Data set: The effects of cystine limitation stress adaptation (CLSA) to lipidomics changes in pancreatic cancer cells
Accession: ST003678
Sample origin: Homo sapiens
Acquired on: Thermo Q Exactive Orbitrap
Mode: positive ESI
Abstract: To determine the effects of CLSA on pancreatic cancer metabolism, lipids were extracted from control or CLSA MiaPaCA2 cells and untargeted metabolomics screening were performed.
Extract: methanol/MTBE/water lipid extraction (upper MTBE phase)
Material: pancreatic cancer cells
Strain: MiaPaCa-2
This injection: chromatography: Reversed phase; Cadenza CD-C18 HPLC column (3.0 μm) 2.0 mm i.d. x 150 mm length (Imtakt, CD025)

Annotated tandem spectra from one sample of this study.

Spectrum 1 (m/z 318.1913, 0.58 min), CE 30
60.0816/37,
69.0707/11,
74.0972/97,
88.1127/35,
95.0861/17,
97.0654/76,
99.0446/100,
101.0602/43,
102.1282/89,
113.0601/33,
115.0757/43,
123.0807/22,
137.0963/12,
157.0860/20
The ion is C15H28NO6+.
Peak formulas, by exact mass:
- m/z 157.0860 C8H13O3+
- m/z 137.0963 C9H13O+
- m/z 123.0807 C8H11O+
- m/z 115.0757 C6H11O2+
- m/z 113.0601 C6H9O2+
- m/z 101.0602 C5H9O2+
- m/z 99.0446 C5H7O2+
- m/z 97.0654 C6H9O+
- m/z 95.0861 C7H11+
- m/z 69.0707 C5H9+

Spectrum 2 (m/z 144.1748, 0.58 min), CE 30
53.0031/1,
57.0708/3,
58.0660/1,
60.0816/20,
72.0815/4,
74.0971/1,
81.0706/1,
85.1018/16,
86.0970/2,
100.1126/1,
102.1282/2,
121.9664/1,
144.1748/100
The ion is C9H22N+. Likely class: Organonitrogen compounds.
Peak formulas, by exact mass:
- m/z 144.1748 C9H22N+ precursor
- m/z 102.1282 C6H16N+ loss of C3H6
- m/z 86.0970 C5H12N+ loss of C4H10
- m/z 85.1018 C6H13+ loss of C3H9N
- m/z 72.0815 C4H10N+ loss of C5H12
- m/z 60.0816 C3H10N+ loss of C6H12
- m/z 57.0708 C4H9+ loss of C5H13N

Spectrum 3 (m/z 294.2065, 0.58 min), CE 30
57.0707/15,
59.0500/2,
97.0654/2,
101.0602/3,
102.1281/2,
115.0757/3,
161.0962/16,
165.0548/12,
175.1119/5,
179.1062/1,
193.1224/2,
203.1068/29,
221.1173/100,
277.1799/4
The ion is C17H28NO3+. Likely class: Benzene and substituted derivatives.
Peak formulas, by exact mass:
- m/z 277.1799 C17H25O3+ loss of NH3
- m/z 221.1173 C13H17O3+ loss of C4H11N
- m/z 175.1119 C12H15O+
- m/z 165.0548 C9H9O3+
- m/z 161.0962 C11H13O+
- m/z 57.0707 C4H9+

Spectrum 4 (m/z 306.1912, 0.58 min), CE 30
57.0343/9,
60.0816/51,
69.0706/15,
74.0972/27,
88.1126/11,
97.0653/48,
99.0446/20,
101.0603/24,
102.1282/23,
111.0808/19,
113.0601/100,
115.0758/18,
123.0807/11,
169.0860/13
The ion is C14H28NO6+.
Peak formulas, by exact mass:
- m/z 123.0807 C8H11O+
- m/z 115.0758 C6H11O2+
- m/z 113.0601 C6H9O2+
- m/z 111.0808 C7H11O+
- m/z 101.0603 C5H9O2+
- m/z 99.0446 C5H7O2+
- m/z 97.0653 C6H9O+
- m/z 69.0706 C5H9+
- m/z 57.0343 C3H5O+

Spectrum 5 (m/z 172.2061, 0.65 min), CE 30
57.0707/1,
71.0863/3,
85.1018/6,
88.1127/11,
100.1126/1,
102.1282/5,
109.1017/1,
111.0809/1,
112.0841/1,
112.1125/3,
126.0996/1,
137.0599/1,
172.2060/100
Likely formula C11H25N ([M+H]+, ion C11H26N+). Likely class: Organonitrogen compounds.
Ranked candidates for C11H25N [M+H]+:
- 0.16 3-methyl-N-pentan-2-ylpentan-2-amine, CCCC(C)NC(C)C(C)CC
- 0.84 something else
Peak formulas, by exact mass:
- m/z 172.2060 C11H26N+ precursor
- m/z 102.1282 C6H16N+ loss of C5H10
- m/z 100.1126 C6H14N+ loss of C5H12
- m/z 88.1127 C5H14N+ loss of C6H12
- m/z 85.1018 C6H13+ loss of C5H13N
- m/z 71.0863 C5H11+
- m/z 57.0707 C4H9+

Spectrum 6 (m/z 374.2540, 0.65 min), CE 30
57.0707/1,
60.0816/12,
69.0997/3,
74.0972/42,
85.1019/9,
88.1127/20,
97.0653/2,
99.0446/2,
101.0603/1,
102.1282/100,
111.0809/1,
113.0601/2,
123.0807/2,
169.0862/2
Best ion formula, uncertain: C19H36NO6+.
Peak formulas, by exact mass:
- m/z 102.1282 C6H16N+
- m/z 88.1127 C5H14N+
- m/z 85.1019 C6H13+
- m/z 74.0972 C4H12N+
- m/z 60.0816 C3H10N+

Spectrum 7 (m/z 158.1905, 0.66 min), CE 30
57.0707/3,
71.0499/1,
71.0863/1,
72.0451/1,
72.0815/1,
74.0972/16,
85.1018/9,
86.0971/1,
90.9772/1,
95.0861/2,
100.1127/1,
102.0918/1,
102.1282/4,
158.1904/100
Likely formula C10H23N ([M+H]+, ion C10H24N+).
Ranked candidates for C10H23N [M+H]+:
- 0.09 N-butyl-3-methylpentan-2-amine, CCCCNC(C)C(C)CC
- 0.08 N-butan-2-yl-3-methylpentan-2-amine, CCC(C)NC(C)C(C)CC
- 0.83 something else
Peak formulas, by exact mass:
- m/z 158.1904 C10H24N+ precursor
- m/z 102.1282 C6H16N+ loss of C4H8
- m/z 100.1127 C6H14N+ loss of C4H10
- m/z 86.0971 C5H12N+ loss of C5H12
- m/z 85.1018 C6H13+ loss of C4H11N
- m/z 74.0972 C4H12N+ loss of C6H12
- m/z 72.0815 C4H10N+ loss of C6H14
- m/z 71.0863 C5H11+ loss of C5H13N
- m/z 57.0707 C4H9+

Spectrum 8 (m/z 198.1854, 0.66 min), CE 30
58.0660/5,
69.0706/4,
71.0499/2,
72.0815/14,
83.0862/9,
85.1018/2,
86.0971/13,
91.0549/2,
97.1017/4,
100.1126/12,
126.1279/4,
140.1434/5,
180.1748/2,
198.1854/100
The ion is C12H24NO+.
Peak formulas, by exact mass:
- m/z 198.1854 C12H24NO+ precursor
- m/z 180.1748 C12H22N+ loss of H2O
- m/z 140.1434 C9H18N+ loss of C3H6O
- m/z 126.1279 C8H16N+ loss of C4H8O
- m/z 100.1126 C6H14N+ loss of C6H10O
- m/z 97.1017 C7H13+
- m/z 91.0549 C7H7+
- m/z 86.0971 C5H12N+
- m/z 85.1018 C6H13+
- m/z 83.0862 C6H11+
- m/z 72.0815 C4H10N+
- m/z 71.0499 C4H7O+
- m/z 69.0706 C5H9+
- m/z 58.0660 C3H8N+

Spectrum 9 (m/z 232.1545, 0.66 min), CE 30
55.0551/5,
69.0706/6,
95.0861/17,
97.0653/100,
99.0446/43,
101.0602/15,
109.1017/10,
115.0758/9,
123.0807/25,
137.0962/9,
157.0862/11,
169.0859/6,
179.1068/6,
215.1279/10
The ion is C11H22NO4+.
Peak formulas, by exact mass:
- m/z 215.1279 C11H19O4+ loss of NH3
- m/z 179.1068 C11H15O2+ loss of 2 H2O + NH3
- m/z 169.0859 C9H13O3+ loss of C2H9NO
- m/z 157.0862 C8H13O3+ loss of C3H9NO
- m/z 137.0962 C9H13O+ loss of C2H9NO3
- m/z 123.0807 C8H11O+
- m/z 115.0758 C6H11O2+
- m/z 109.1017 C8H13+
- m/z 101.0602 C5H9O2+
- m/z 99.0446 C5H7O2+
- m/z 97.0653 C6H9O+
- m/z 95.0861 C7H11+
- m/z 69.0706 C5H9+
- m/z 55.0551 C4H7+

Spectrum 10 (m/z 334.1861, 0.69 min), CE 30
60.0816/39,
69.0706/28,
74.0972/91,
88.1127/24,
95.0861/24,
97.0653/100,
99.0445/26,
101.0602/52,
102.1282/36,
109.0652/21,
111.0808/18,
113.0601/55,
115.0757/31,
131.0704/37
The ion is C15H28NO7+.
Peak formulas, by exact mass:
- m/z 131.0704 C6H11O3+
- m/z 115.0757 C6H11O2+
- m/z 113.0601 C6H9O2+
- m/z 111.0808 C7H11O+
- m/z 109.0652 C7H9O+
- m/z 101.0602 C5H9O2+
- m/z 99.0445 C5H7O2+
- m/z 97.0653 C6H9O+
- m/z 95.0861 C7H11+
- m/z 69.0706 C5H9+

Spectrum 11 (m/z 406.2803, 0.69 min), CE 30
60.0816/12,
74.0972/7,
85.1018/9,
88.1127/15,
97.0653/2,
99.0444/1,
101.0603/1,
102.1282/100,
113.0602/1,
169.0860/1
Best ion formula, uncertain: C20H40NO7+. Another ion of the same compound would help confirm this.
Peak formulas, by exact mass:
- m/z 102.1282 C6H16N+
- m/z 88.1127 C5H14N+
- m/z 85.1018 C6H13+
- m/z 74.0972 C4H12N+
- m/z 60.0816 C3H10N+

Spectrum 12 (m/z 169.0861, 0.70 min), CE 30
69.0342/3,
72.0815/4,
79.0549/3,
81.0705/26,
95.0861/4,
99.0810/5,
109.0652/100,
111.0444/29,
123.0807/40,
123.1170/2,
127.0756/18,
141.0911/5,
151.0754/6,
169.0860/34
The ion is C9H13O3+.
Peak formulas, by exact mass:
- m/z 169.0860 C9H13O3+ precursor
- m/z 151.0754 C9H11O2+ loss of H2O
- m/z 141.0911 C8H13O2+ loss of CO
- m/z 127.0756 C7H11O2+ loss of C2H2O
- m/z 123.0807 C8H11O+ loss of CH2O2
- m/z 111.0444 C6H7O2+ loss of C3H6O
- m/z 109.0652 C7H9O+ loss of C2H4O2
- m/z 99.0810 C6H11O+ loss of C3H2O2
- m/z 95.0861 C7H11+ loss of C2H2O3
- m/z 81.0705 C6H9+ loss of C3H4O3

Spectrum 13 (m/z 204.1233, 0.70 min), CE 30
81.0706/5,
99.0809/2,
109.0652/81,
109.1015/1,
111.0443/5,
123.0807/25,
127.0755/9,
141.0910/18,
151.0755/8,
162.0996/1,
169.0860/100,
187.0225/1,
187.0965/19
The ion is C9H18NO4+. Likely class: Lactones.
Peak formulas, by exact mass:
- m/z 187.0965 C9H15O4+ loss of NH3
- m/z 169.0860 C9H13O3+ loss of H2O + NH3
- m/z 151.0755 C9H11O2+ loss of 2 H2O + NH3
- m/z 141.0910 C8H13O2+ loss of CH5NO2
- m/z 127.0755 C7H11O2+ loss of C2H7NO2
- m/z 123.0807 C8H11O+ loss of CH7NO3
- m/z 111.0443 C6H7O2+ loss of C3H11NO2
- m/z 109.0652 C7H9O+ loss of C2H9NO3
- m/z 81.0706 C6H9+

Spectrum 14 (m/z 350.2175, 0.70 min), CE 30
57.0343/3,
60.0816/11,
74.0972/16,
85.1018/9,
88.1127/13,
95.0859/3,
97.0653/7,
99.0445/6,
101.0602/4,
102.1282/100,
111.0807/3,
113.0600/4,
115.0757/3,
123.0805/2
The ion is C16H32NO7+.
Peak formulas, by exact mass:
- m/z 99.0445 C5H7O2+
- m/z 97.0653 C6H9O+
- m/z 85.1018 C6H13+

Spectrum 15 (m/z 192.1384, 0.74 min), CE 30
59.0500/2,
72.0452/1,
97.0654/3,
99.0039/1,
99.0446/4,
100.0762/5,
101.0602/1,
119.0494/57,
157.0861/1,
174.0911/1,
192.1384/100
The ion is C12H18NO+. Likely class: Benzene and substituted derivatives.
Peak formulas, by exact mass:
- m/z 192.1384 C12H18NO+ precursor
- m/z 119.0494 C8H7O+ loss of C4H11N
- m/z 100.0762 C5H10NO+ loss of C7H8
- m/z 97.0654 C6H9O+ loss of C6H9N

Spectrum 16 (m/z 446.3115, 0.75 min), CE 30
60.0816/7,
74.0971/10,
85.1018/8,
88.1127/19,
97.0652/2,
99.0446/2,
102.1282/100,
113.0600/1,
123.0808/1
Formula only (level 4): ion C23H44NO7+; adduct uncertain.
Peak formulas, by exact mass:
- m/z 102.1282 C6H16N+
- m/z 88.1127 C5H14N+
- m/z 85.1018 C6H13+
- m/z 74.0971 C4H12N+
- m/z 60.0816 C3H10N+

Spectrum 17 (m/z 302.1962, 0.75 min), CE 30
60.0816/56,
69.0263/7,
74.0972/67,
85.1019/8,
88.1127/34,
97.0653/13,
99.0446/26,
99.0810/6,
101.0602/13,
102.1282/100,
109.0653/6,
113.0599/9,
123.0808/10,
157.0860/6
The ion is C15H28NO5+.
Peak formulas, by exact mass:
- m/z 157.0860 C8H13O3+
- m/z 123.0808 C8H11O+
- m/z 113.0599 C6H9O2+
- m/z 109.0653 C7H9O+
- m/z 101.0602 C5H9O2+
- m/z 99.0810 C6H11O+
- m/z 99.0446 C5H7O2+
- m/z 97.0653 C6H9O+
- m/z 85.1019 C6H13+

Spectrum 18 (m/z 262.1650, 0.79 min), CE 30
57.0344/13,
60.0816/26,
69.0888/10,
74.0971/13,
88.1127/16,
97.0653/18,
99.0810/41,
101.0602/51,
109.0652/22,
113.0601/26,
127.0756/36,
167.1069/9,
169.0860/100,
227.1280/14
The ion is C12H24NO5+.
Peak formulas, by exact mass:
- m/z 227.1280 C12H19O4+ loss of H2O + NH3
- m/z 169.0860 C9H13O3+ loss of C3H11NO2
- m/z 167.1069 C10H15O2+ loss of C2H9NO3
- m/z 127.0756 C7H11O2+
- m/z 113.0601 C6H9O2+
- m/z 109.0652 C7H9O+
- m/z 101.0602 C5H9O2+
- m/z 99.0810 C6H11O+
- m/z 97.0653 C6H9O+
- m/z 57.0344 C3H5O+

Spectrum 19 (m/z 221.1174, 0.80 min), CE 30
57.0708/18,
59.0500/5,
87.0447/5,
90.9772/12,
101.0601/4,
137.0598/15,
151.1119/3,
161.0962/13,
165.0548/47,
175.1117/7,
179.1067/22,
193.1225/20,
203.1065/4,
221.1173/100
The ion is C13H17O3+.
Peak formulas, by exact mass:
- m/z 221.1173 C13H17O3+ precursor
- m/z 203.1065 C13H15O2+ loss of H2O
- m/z 193.1225 C12H17O2+ loss of CO
- m/z 179.1067 C11H15O2+ loss of C2H2O
- m/z 175.1117 C12H15O+ loss of CH2O2
- m/z 165.0548 C9H9O3+ loss of C4H8
- m/z 161.0962 C11H13O+ loss of C2H4O2
- m/z 151.1119 C10H15O+ loss of C3H2O2
- m/z 137.0598 C8H9O2+ loss of C5H8O
- m/z 101.0601 C5H9O2+
- m/z 87.0447 C4H7O2+
- m/z 59.0500 C3H7O+
- m/z 57.0708 C4H9+

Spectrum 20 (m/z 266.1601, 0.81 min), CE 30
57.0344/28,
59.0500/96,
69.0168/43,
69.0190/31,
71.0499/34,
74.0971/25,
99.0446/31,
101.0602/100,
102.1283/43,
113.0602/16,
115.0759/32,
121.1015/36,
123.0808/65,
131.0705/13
The ion is C11H24NO6+.
Peak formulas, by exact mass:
- m/z 131.0705 C6H11O3+
- m/z 123.0808 C8H11O+
- m/z 121.1015 C9H13+
- m/z 115.0759 C6H11O2+
- m/z 113.0602 C6H9O2+
- m/z 101.0602 C5H9O2+
- m/z 99.0446 C5H7O2+
- m/z 71.0499 C4H7O+
- m/z 59.0500 C3H7O+
- m/z 57.0344 C3H5O+

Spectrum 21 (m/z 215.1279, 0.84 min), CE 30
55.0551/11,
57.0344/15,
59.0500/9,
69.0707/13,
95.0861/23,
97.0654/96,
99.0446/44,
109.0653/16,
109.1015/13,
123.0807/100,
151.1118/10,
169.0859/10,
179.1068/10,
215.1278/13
Likely formula C11H18O4 ([M+H]+, ion C11H19O4+).
Peak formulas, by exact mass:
- m/z 215.1278 C11H19O4+ precursor
- m/z 179.1068 C11H15O2+ loss of 2 H2O
- m/z 169.0859 C9H13O3+ loss of C2H6O
- m/z 151.1118 C10H15O+ loss of CH2O2 + H2O
- m/z 123.0807 C8H11O+ loss of C3H8O3
- m/z 109.1015 C8H13+
- m/z 109.0653 C7H9O+
- m/z 99.0446 C5H7O2+
- m/z 97.0654 C6H9O+
- m/z 95.0861 C7H11+
- m/z 69.0707 C5H9+
- m/z 59.0500 C3H7O+
- m/z 57.0344 C3H5O+
- m/z 55.0551 C4H7+

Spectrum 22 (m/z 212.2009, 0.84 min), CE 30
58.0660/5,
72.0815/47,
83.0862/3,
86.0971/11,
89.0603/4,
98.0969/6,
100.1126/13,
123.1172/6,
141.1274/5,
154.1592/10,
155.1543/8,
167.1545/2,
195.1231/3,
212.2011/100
The ion is C13H26NO+.
Peak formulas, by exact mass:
- m/z 212.2011 C13H26NO+ precursor
- m/z 154.1592 C10H20N+ loss of C3H6O
- m/z 141.1274 C9H17O+ loss of C4H9N
- m/z 123.1172 C9H15+ loss of C4H11NO
- m/z 100.1126 C6H14N+
- m/z 98.0969 C6H12N+
- m/z 86.0971 C5H12N+
- m/z 83.0862 C6H11+
- m/z 72.0815 C4H10N+
- m/z 58.0660 C3H8N+

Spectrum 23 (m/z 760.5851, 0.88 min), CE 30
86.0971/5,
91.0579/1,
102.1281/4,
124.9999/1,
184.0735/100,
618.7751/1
[M+H]+ of PC 34:1, C42H82NO8P (rule-based lipid annotation).
Peak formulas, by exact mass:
- m/z 184.0735 C5H15NO4P+
- m/z 86.0971 C5H12N+

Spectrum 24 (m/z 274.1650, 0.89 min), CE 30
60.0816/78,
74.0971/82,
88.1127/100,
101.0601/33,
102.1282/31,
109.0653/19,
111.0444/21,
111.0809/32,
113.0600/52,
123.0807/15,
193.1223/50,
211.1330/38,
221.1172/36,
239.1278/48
The ion is C13H24NO5+.
Peak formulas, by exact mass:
- m/z 239.1278 C13H19O4+ loss of H2O + NH3
- m/z 221.1172 C13H17O3+ loss of 2 H2O + NH3
- m/z 211.1330 C12H19O3+ loss of CH5NO2
- m/z 193.1223 C12H17O2+ loss of CH7NO3
- m/z 123.0807 C8H11O+
- m/z 113.0600 C6H9O2+
- m/z 111.0809 C7H11O+
- m/z 111.0444 C6H7O2+
- m/z 109.0653 C7H9O+
- m/z 101.0601 C5H9O2+

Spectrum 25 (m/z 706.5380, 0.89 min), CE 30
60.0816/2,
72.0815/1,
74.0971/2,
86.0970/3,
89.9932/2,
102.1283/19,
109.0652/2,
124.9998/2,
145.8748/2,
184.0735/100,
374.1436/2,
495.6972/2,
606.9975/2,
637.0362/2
Level 3: PC 30:0 | C38H76NO8P | [M+H]+.
Peak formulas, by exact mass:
- m/z 184.0735 C5H15NO4P+
- m/z 102.1283 C6H16N+

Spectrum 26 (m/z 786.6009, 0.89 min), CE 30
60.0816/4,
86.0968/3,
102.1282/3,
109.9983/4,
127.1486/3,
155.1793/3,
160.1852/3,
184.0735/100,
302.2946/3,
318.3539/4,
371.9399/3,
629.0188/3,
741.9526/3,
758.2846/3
phosphatidylcholine; PC 36:2; C44H84NO8P; [M+H]+. Sum composition; the individual chains are not resolved.
Peak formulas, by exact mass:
- m/z 184.0735 C5H15NO4P+
- m/z 60.0816 C3H10N+

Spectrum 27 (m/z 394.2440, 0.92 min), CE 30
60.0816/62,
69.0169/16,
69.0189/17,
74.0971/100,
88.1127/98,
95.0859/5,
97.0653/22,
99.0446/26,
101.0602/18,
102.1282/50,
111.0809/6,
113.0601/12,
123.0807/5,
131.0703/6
The ion is C18H36NO8+.
Peak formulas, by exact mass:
- m/z 131.0703 C6H11O3+
- m/z 123.0807 C8H11O+
- m/z 113.0601 C6H9O2+
- m/z 111.0809 C7H11O+
- m/z 101.0602 C5H9O2+
- m/z 99.0446 C5H7O2+
- m/z 97.0653 C6H9O+
- m/z 95.0859 C7H11+

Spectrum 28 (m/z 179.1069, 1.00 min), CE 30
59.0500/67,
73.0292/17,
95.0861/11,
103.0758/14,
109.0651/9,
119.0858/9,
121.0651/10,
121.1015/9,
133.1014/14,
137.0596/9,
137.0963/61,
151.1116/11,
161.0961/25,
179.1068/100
The ion is C11H15O2+.
Peak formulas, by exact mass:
- m/z 179.1068 C11H15O2+ precursor
- m/z 161.0961 C11H13O+ loss of H2O
- m/z 151.1116 C10H15O+ loss of CO
- m/z 137.0963 C9H13O+ loss of C2H2O
- m/z 137.0596 C8H9O2+ loss of C3H6
- m/z 133.1014 C10H13+ loss of CH2O2
- m/z 121.1015 C9H13+ loss of C2H2O2
- m/z 121.0651 C8H9O+ loss of C3H6O
- m/z 119.0858 C9H11+ loss of C2H4O2
- m/z 109.0651 C7H9O+ loss of C4H6O
- m/z 103.0758 C5H11O2+ loss of C6H4
- m/z 95.0861 C7H11+ loss of C4H4O2
- m/z 73.0292 C3H5O2+
- m/z 59.0500 C3H7O+

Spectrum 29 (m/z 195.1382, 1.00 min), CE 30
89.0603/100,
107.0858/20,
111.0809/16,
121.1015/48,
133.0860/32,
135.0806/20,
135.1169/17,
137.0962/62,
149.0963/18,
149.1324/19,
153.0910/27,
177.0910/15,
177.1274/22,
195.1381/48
The ion is C12H19O2+.
Peak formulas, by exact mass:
- m/z 195.1381 C12H19O2+ precursor
- m/z 177.1274 C12H17O+ loss of H2O
- m/z 153.0910 C9H13O2+ loss of C3H6
- m/z 149.1324 C11H17+ loss of CH2O2
- m/z 149.0963 C10H13O+ loss of C2H6O
- m/z 137.0962 C9H13O+ loss of C3H6O
- m/z 135.1169 C10H15+ loss of C2H4O2
- m/z 135.0806 C9H11O+ loss of C3H8O
- m/z 121.1015 C9H13+ loss of C3H6O2
- m/z 111.0809 C7H11O+ loss of C5H8O
- m/z 107.0858 C8H11+ loss of C4H8O2

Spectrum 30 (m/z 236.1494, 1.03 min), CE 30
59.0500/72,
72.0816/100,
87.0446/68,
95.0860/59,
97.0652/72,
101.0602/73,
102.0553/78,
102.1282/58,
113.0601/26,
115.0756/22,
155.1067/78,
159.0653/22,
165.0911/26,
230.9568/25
The ion is C10H22NO5+.
Peak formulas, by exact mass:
- m/z 165.0911 C10H13O2+ loss of H9NO3
- m/z 159.0653 C7H11O4+ loss of C3H11NO
- m/z 155.1067 C9H15O2+ loss of CH7NO3
- m/z 115.0756 C6H11O2+
- m/z 113.0601 C6H9O2+
- m/z 101.0602 C5H9O2+
- m/z 97.0652 C6H9O+
- m/z 95.0860 C7H11+
- m/z 87.0446 C4H7O2+
- m/z 59.0500 C3H7O+
